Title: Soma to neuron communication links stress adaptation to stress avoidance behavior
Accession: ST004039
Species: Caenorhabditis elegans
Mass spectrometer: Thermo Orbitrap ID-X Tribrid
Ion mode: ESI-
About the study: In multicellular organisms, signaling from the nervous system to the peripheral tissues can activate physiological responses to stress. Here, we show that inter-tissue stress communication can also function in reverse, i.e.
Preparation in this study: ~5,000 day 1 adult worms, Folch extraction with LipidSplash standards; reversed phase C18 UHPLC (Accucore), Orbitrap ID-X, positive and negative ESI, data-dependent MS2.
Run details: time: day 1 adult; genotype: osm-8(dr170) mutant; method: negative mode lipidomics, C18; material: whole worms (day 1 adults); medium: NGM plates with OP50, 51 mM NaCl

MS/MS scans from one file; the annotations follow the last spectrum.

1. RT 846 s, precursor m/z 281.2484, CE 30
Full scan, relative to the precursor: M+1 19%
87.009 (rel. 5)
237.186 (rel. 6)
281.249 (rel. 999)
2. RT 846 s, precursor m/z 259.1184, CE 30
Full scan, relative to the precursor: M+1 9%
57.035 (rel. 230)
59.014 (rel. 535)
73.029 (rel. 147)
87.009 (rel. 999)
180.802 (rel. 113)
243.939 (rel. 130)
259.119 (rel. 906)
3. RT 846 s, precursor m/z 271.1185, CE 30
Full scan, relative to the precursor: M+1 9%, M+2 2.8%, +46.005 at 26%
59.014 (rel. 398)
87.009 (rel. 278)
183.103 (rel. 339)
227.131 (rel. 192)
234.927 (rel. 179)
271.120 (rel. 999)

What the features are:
1 (281.2484): Composition C18H33O2-; not identified further. This ion alone may not settle the call.
Fragment ions: 281.249 precursor | 237.186 C15H25O2-
2 (259.1184): Composition C12H19O6-; not identified further.
Fragment ions: 259.119 precursor | 87.009 C3H3O3- | 73.029 C3H5O2- | 59.014 C2H3O2- | 57.035 C3H5O-
3 (271.1185): Composition C13H19O6-; not identified further.
Fragment ions: 271.120 precursor | 183.103 C10H15O3- | 87.009 C3H3O3- | 59.014 C2H3O2-
